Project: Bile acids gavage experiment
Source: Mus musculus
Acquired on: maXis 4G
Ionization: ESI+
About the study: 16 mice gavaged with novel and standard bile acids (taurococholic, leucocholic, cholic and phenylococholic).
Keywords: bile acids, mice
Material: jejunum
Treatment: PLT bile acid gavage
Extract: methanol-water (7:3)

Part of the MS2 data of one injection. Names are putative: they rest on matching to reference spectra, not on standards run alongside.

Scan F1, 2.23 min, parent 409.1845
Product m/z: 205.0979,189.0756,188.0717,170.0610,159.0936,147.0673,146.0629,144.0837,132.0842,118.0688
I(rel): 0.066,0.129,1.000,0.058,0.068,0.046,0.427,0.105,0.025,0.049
annotation: C11H13N2O2+,-,C11H10NO2+,C11H8NO+,-,-,-,-,-,-
Best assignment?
The ion is C22H25N4O4+. Class: Indoles and derivatives.
Ranked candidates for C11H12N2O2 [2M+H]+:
Tryptophan, NC(Cc1c[nH]c2ccccc12)C(=O)O, p=30%
not listed, p=70%

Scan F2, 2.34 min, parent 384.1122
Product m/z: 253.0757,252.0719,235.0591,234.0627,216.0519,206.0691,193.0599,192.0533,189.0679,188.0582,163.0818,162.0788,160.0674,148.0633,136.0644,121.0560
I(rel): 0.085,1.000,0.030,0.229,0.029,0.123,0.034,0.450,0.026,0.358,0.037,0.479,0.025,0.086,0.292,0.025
annotation: -,C8H14NO8+ loss of C6H4N4,-,-,-,C8H8N5O2+ loss of C6H10O6,-,C7H6N5O2+ loss of C7H12O6,-,C8H6N5O+ loss of C6H12O7,-,C7H8N5+,-,C6H6N5+,C7H8N2O+•,-
What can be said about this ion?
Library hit: S-N6-succinyladenosine; C14H17N5O8; [M+H]+; O=C(O)CC(Nc1ncnc2c1ncn2C1OC(CO)C(O)C1O)C(=O)O. Class: Purine nucleosides.

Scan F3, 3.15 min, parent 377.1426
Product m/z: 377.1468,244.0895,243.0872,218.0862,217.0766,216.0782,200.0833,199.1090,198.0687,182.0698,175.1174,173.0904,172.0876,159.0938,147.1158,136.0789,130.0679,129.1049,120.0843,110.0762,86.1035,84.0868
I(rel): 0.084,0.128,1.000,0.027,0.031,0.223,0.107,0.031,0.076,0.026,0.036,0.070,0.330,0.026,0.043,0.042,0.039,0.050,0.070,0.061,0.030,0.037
annotation: C17H21N4O6+ precursor,-,C11H15O6+ loss of C6H6N4,-,-,C11H10N3O2+ loss of C6H11NO4,C11H10N3O+ loss of C6H11NO5,-,-,-,-,-,C10H10N3+,-,-,-,-,-,-,-,-,-
Annotation?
Riboflavin, Cc1cc2nc3c(=O)[nH]c(=O)nc-3n(CC(O)C(O)C(O)CO)c2cc1C; C17H20N4O6, [M+H]+. No standard was run. Class: Pteridines and derivatives.
Ranked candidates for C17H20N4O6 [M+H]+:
Riboflavin, Cc1cc2nc3c(=O)[nH]c(=O)nc-3n(CC(O)C(O)C(O)CO)c2cc1C, p=91%
not listed, p=9%

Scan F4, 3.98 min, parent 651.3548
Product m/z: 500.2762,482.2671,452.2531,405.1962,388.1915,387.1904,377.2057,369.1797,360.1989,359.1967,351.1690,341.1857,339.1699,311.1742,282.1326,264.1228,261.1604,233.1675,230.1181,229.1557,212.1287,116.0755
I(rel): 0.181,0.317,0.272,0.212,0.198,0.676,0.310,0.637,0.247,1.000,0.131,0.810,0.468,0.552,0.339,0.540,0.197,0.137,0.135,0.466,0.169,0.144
annotation: C27H38N3O6+ loss of C5H13NO4,C29H38O6+•,C23H36N2O7+•,-,-,-,C15H29N4O7+,-,-,C20H27N2O4+,-,C17H27NO6+•,C17H25NO6+•,C16H25NO5+•,-,C12H16N4O3+•,C15H21N2O2+,-,C14H16NO2+,C11H21N2O3+,C11H18NO3+,-
What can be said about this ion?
Likely formula C32H50N4O10 ([M+H]+, ion C32H51N4O10+). Class: Carboxylic acids and derivatives.
Ranked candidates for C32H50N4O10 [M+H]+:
CC(C)CC(NC(=O)C(Cc1ccccc1)NCC(=O)C(O)C(O)C(O)CO)C(=O)NC(CC(C)C)C(=O)N1CCCC1C(=O)O (in silico), p=18%
not listed, p=82%

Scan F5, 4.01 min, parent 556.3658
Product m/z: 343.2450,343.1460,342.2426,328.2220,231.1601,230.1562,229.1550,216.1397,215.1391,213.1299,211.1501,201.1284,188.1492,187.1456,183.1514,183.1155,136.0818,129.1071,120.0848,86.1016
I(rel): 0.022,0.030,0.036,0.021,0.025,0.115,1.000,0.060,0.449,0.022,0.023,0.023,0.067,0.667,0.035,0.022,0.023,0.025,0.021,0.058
annotation: -,-,-,-,-,-,C11H21N2O3+,-,-,-,-,-,-,C9H19N2O2+,-,-,-,-,-,-
Annotation?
Likely formula C27H49N5O7 ([M+H]+, ion C27H50N5O7+). Class: Polypeptides.

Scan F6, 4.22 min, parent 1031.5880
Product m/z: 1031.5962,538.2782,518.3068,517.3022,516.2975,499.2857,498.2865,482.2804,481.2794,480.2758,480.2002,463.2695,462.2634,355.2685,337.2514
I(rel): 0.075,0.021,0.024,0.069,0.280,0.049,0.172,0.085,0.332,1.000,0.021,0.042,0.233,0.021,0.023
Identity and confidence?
The ion is C52H91N2O14S2+. Class: Steroids and steroid derivatives.
Ranked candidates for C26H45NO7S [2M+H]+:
taurohyocholic acid, CC(CCC(=O)NCCS(=O)(=O)O)C1CCC2C3C(O)C(O)C4CC(O)CCC4(C)C3CCC12C, p=30%
not listed, p=70%

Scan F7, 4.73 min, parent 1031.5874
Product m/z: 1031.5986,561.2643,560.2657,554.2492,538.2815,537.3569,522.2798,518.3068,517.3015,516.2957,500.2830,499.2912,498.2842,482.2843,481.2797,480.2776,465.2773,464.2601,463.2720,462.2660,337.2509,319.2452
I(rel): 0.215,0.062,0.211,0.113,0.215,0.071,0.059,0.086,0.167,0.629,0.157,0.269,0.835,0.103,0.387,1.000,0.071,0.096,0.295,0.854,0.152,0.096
annotation: C52H91N2O14S2+ precursor,-,-,-,-,-,-,C36H40NO2+,-,-,C32H38NO4+,-,C33H40NOS+,-,-,-,-,C32H34NO2+,-,C29H36NO4+,C19H33N2O3+,-
Annotation?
The ion is C52H91N2O14S2+. Class: Steroids and steroid derivatives.

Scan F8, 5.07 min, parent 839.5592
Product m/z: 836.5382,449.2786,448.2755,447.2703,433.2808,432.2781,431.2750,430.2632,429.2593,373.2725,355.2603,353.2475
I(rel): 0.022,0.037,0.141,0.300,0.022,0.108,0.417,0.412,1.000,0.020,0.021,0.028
annotation: -,-,-,C33H35O+,-,-,C33H35+,-,C33H33+,-,-,-
What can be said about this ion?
The ion is C48H80NaO10+. Class: Steroids and steroid derivatives.

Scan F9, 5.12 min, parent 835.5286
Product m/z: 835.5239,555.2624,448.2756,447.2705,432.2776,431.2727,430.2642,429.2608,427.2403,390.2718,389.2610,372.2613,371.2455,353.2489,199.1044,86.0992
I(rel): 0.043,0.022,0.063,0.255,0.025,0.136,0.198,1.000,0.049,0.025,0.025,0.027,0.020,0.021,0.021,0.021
annotation: -,-,-,C33H35O+,-,-,-,C33H33+,-,-,-,-,-,-,-,-
What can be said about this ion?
The ion is C48H76NaO10+. Class: Steroids and steroid derivatives.

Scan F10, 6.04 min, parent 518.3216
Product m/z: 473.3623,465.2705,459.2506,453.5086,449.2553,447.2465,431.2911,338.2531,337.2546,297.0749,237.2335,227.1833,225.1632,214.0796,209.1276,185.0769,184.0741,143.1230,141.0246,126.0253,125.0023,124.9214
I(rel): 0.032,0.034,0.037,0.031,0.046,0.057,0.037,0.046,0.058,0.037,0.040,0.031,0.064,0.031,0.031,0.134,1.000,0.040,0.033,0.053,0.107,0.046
annotation: -,-,-,-,-,-,-,-,C24H33O+ loss of C2H16NO6P,-,-,-,C10H26O3P+,-,-,-,C5H15NO4P+,-,-,-,-,-
What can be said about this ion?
The ion is C26H49NO7P+. Class: Glycerophospholipids.

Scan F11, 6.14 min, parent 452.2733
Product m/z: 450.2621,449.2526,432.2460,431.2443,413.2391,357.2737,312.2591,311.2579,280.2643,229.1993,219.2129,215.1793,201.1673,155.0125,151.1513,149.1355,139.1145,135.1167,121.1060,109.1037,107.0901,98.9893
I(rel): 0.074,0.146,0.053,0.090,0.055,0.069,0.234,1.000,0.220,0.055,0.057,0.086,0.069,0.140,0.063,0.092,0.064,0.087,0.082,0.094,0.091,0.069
annotation: -,-,-,-,-,-,-,-,C18H34NO+ loss of C3H9O6P,-,-,-,-,-,-,-,-,C10H15+,-,-,-,-
Best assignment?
Level 3: LPE 16:1 | C21H42NO7P | [M+H]+. The chain is known only by its carbons and double bonds.

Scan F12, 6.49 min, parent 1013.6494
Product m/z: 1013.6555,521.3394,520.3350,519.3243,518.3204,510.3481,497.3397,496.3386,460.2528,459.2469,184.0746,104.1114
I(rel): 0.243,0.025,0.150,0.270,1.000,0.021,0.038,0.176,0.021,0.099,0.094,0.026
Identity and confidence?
The ion is C48H100N2NaO14P2+. Class: Glycerophospholipids.

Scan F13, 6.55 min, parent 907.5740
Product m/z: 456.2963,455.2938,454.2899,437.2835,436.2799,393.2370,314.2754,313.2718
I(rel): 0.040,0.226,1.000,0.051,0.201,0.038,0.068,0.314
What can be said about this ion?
The ion is C42H89N2O14P2+. Class: Glycerophospholipids.

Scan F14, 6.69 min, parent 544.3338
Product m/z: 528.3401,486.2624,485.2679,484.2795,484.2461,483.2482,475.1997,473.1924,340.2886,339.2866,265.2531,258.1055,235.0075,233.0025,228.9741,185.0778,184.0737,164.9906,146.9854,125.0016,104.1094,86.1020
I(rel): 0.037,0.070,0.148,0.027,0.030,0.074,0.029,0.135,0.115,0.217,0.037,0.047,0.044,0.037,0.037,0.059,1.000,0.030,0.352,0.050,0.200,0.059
annotation: -,C22H42NNaO7P+ loss of C4H10,C23H43NaO7P+ loss of C3H9N,-,-,-,-,-,-,-,-,-,-,-,-,-,-,-,C4H4O4P+,-,-,-
Annotation?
The ion is C26H52NNaO7P+. Class: Glycerophospholipids.

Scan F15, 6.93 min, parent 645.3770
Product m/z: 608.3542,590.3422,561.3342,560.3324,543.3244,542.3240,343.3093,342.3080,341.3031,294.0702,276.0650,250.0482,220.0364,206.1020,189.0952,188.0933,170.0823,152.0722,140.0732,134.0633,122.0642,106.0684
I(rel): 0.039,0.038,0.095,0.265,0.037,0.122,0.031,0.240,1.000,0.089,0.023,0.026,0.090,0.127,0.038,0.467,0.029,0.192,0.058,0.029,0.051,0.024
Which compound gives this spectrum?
Not annotated.

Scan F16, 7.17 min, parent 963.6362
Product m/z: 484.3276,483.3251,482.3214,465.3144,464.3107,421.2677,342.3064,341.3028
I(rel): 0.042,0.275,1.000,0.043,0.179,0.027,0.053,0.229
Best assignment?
The ion is C46H97N2O14P2+. Class: Glycerophospholipids.

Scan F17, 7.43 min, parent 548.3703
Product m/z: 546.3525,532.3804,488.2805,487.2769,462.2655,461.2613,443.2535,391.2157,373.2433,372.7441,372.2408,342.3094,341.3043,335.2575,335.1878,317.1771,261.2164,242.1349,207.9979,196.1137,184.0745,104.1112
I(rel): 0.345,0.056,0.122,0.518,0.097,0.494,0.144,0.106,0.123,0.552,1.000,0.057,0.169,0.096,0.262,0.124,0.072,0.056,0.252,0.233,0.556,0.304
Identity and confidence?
Unknown.

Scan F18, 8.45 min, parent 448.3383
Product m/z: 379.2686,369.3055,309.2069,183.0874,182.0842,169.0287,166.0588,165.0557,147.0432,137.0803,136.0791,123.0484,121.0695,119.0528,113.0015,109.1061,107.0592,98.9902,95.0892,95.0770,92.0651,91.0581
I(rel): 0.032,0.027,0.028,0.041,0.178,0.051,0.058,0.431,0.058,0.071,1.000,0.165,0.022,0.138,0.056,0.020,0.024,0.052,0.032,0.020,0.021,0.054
annotation: -,-,-,-,-,-,-,C9H9O3+,-,-,-,-,-,-,-,-,-,-,-,-,-,-
What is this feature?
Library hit: CCCCCCCCCCCCCCCCCC(=O)NC(Cc1ccc(O)cc1)C(=O)O; C27H45NO4; [M+H]+. Branching and double-bond position are not determined by this spectrum.

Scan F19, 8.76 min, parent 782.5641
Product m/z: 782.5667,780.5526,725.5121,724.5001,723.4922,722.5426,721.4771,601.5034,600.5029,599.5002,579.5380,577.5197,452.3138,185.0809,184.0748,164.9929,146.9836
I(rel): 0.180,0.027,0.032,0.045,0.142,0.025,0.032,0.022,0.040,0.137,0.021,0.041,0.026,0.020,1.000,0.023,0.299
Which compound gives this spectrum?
The ion is C42H82NNaO8P+. Class: Glycerophospholipids.

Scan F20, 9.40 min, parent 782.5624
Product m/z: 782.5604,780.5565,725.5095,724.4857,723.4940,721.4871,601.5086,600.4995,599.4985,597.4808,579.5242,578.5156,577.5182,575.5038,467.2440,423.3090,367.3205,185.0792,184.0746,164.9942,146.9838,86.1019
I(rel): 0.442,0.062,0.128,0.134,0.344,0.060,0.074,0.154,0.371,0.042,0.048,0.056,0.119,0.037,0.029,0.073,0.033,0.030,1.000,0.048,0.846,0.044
annotation: -,-,C39H75NaO8P+ loss of C3H7N,-,C39H73NaO8P+ loss of C3H9N,-,-,-,-,-,-,-,C35H70NaO4+,-,-,C23H44NaO5+,-,-,-,-,-,-
Identity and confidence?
The ion is C42H82NNaO8P+. Class: Glycerophospholipids.

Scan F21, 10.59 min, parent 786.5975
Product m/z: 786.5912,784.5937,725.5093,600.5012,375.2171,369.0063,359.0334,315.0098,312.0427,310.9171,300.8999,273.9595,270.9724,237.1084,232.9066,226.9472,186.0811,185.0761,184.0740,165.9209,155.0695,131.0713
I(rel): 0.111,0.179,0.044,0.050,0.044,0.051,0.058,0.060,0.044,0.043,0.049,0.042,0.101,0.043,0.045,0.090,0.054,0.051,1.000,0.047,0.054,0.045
annotation: -,-,-,-,-,-,-,-,-,-,-,-,-,-,-,-,-,-,C5H15NO4P+,-,-,C6H11O3+
Best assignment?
PC 36:2, C44H84NO8P, [M+H]+; phosphatidylcholine by its class-specific fragments. Only the total of carbons and double bonds is known.
